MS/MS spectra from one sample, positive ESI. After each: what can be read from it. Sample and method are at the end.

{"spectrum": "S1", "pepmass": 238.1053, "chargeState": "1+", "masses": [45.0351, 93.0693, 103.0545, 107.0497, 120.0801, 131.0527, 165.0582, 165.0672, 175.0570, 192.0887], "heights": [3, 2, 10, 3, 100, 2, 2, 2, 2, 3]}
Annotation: C12H16NO4+; most likely C12H15NO4 as [M+H]+. No structure assigned. Class: Carboxylic acids and derivatives. RT = 190 s.
Peaks: 103.0545 = C8H7+; 120.0801 = C8H10N+

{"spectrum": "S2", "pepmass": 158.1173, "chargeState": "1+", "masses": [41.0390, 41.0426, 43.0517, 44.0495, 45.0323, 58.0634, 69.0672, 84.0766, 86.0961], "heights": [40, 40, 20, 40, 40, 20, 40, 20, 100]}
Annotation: The ion is C8H16NO2+. RT = 205 s.
Peaks: 41.0390 = C3H5+; 44.0495 = C2H6N+; 45.0323 = C2H5O+; 86.0961 = C5H12N+ loss of C3H4O2

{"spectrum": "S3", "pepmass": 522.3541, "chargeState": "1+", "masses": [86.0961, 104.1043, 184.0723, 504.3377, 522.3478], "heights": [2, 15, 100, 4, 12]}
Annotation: The ion is C26H53NO7P+. Class: Glycerophospholipids. RT = 181 s.
Peaks: 184.0723 = C5H15NO4P+

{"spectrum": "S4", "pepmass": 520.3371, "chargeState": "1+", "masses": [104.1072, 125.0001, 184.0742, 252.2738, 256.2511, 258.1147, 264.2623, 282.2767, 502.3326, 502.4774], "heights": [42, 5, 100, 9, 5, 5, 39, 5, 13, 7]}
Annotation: Fragments are those of a lysophosphatidylcholine. Mass fits LPC 18:2, C26H50NO7P, as [M+H]+. Double-bond position and branching are not determined. RT = 180 s.
Peaks: 104.1072 = C5H14NO+; 125.0001 = C2H6O4P+; 282.2767 = C18H36NO+

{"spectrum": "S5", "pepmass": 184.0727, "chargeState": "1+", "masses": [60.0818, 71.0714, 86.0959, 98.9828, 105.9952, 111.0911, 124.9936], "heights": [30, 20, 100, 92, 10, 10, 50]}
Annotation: The ion is C5H15NO4P+. RT = 215 s.
Peaks: 60.0818 = C3H10N+; 86.0959 = C5H12N+ loss of H3PO4; 98.9828 = H4O4P+ loss of C5H11N

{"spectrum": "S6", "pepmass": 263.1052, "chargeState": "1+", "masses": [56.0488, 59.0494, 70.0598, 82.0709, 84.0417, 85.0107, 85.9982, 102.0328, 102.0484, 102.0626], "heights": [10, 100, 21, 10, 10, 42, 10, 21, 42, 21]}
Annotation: The ion is C10H19N2O4S+. Another ion of the same compound would help confirm this. RT = 218 s.
Peaks: 56.0488 = C3H6N+; 59.0494 = C3H7O+; 85.0107 = C4H5S+; 102.0328 = C7H4N+

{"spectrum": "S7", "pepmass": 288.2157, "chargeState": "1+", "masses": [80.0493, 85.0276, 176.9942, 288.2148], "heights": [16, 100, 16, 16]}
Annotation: The ion is C15H30NO4+. Class: Fatty Acyls. RT = 194 s.
Peaks: 80.0493 = C5H6N+; 85.0276 = C4H5O2+; 288.2148 = C15H30NO4+ (precursor)

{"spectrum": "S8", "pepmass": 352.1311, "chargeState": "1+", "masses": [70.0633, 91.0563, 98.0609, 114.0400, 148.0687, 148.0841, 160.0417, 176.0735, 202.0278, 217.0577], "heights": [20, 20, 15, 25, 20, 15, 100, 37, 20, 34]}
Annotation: The ion is C16H22N3O4S+. RT = 217 s.
Ranked candidates: Penicillin G, CC1(C)SC2C(NC(=O)Cc3ccccc3)C(=O)N2C1C(=O)O as [M+NH4]+, p=0.30; Epicillin, CC1(C)SC2C(NC(=O)C(N)C3=CCC=CC3)C(=O)N2C1C(=O)O as [M+H]+, p=0.15; something else, p=0.55
Peaks: 91.0563 = C4H11S+; 98.0609 = C5H8NO+; 160.0417 = C6H10NO2S+; 176.0735 = C7H14NO2S+; 202.0278 = C6H8N3O3S+

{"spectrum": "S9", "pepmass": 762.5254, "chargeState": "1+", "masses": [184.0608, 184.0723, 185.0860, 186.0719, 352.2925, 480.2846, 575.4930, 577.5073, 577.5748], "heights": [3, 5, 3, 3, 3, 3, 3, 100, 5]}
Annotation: The ion is C40H77NO10P+. Class: Glycerophospholipids. RT = 208 s.
Peaks: 184.0723 = C5H15NO4P+

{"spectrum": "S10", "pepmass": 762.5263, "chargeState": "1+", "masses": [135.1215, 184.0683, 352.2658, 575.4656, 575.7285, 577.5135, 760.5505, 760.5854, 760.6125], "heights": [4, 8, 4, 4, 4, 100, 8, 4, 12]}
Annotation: Level 3: PS 34:1 | C40H76NO10P | [M+H]+. RT = 201 s

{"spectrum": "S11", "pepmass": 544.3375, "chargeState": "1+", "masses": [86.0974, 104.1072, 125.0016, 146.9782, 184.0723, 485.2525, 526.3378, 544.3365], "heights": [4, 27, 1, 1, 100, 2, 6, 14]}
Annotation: The ion is C26H52NNaO7P+. Class: Glycerophospholipids. Another ion of the same compound would help confirm this. RT = 180 s.
Peaks: 104.1072 = C5H14NO+; 544.3365 = C26H52NNaO7P+ (precursor)

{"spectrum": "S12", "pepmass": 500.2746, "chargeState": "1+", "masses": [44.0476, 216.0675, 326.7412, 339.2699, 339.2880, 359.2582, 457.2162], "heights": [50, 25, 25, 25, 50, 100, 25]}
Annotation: lysophosphatidylethanolamine; LPE 20:5; C25H42NO7P; [M+H]+. RT = 194 s.
Peaks: 339.2699 = C24H35O+; 339.2880 = C21H39O3+; 359.2582 = C23H35O3+

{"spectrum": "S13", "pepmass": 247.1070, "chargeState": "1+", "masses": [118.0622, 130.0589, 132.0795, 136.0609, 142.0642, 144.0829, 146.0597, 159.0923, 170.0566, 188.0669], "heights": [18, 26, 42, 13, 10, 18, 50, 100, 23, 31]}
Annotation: N-Acetyltryptophan, C13H14N2O3, [M+H]+, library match (level 2). SMILES CC(=O)NC(Cc1c[nH]c2ccccc12)C(=O)O. Compound class: Organic acids and derivatives > Carboxylic acids and derivatives. RT = 204 s.
Peaks: 132.0795 = C9H10N+ (piece *Cc1c[nH]c2ccccc12); 142.0642 = C10H8N+; 146.0597 = C9H8NO+; 159.0923 = C10H11N2+ tryptophan immonium

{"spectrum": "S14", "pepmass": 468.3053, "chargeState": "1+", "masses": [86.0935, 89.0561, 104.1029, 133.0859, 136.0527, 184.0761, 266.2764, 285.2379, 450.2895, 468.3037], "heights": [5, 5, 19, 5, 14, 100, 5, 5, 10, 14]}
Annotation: LPC 14:0, C22H46NO7P, [M+H]+ (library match). Branching and the place of the chain on the backbone are not determined. Belongs to lysophosphatidylcholine. RT = 182 s.
Peaks: 184.0761 = C12H10NO+; 468.3037 = C22H47NO7P+ (precursor)

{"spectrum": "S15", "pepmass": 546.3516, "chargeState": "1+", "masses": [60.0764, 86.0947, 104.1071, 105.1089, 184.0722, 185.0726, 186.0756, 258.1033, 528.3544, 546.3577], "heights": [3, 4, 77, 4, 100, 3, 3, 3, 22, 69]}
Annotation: lysophosphatidylcholine; LPC 20:3; C28H52NO7P; [M+H]+. RT = 184 s.
Peaks: 104.1071 = C5H14NO+; 184.0722 = C5H15NO4P+; 546.3577 = C28H53NO7P+ (precursor)

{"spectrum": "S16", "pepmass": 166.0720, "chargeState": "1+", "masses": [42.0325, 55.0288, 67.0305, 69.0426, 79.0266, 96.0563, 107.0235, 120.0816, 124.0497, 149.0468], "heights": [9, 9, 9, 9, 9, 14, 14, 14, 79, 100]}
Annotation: C6H7N5O, seen as [M+H]+. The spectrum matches 7-MeG, Cn1cnc2[nH]c(=N)nc(O)c21 (MSI level 2). Ambiguous: 9-Methylguanine (Cn1cnc2c(=O)[nH]c(N)nc21) fits too. Class: Organoheterocyclic compounds > Imidazopyrimidines. RT = 184 s.
Peaks: 42.0325 = C2H4N+; 55.0288 = C2H3N2+; 96.0563 = C4H6N3+ loss of C2H2N2O; 107.0235 = C5H3N2O+ loss of CH5N3; 124.0497 = C5H6N3O+ loss of CH2N2; 149.0468 = C6H5N4O+ loss of NH3

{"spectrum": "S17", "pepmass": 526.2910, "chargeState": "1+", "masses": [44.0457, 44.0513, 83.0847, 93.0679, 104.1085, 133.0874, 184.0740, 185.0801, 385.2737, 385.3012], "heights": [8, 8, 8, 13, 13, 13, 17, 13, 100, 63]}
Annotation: The ion is C27H45NO7P+. Class: Glycerophospholipids. RT = 183 s.
Peaks: 83.0847 = C6H11+; 185.0801 = C9H13O4+; 385.2737 = C25H37O3+

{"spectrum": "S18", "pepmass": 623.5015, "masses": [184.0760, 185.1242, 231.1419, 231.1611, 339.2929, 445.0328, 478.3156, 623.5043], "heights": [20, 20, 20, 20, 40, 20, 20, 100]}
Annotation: Unassigned. RT = 189 s

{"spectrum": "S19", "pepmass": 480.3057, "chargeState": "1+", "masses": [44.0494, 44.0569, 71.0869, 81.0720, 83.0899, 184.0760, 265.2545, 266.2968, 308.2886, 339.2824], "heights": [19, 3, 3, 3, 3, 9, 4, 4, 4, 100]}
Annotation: The ion is C23H47NO7P+. Class: Glycerophospholipids. RT = 188 s.
Peaks: 44.0494 = C2H6N+; 184.0760 = C12H10NO+

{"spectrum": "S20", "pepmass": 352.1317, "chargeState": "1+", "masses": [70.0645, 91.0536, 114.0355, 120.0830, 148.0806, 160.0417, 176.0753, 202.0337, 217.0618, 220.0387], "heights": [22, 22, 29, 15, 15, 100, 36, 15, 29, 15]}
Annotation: The ion is C16H22N3O4S+. RT = 216 s.
Ranked candidates: Penicillin G, CC1(C)SC2C(NC(=O)Cc3ccccc3)C(=O)N2C1C(=O)O as [M+NH4]+, p=0.30; Epicillin, CC1(C)SC2C(NC(=O)C(N)C3=CCC=CC3)C(=O)N2C1C(=O)O as [M+H]+, p=0.15; something else, p=0.55
Peaks: 70.0645 = C4H8N+; 91.0536 = C7H7+; 120.0830 = C5H14NS+; 160.0417 = C6H10NO2S+; 217.0618 = C11H9N2O3+; 220.0387 = C6H10N3O4S+

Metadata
Species: Homo sapiens
MS platform: ABI Sciex 6600 TripleTOF
Sample: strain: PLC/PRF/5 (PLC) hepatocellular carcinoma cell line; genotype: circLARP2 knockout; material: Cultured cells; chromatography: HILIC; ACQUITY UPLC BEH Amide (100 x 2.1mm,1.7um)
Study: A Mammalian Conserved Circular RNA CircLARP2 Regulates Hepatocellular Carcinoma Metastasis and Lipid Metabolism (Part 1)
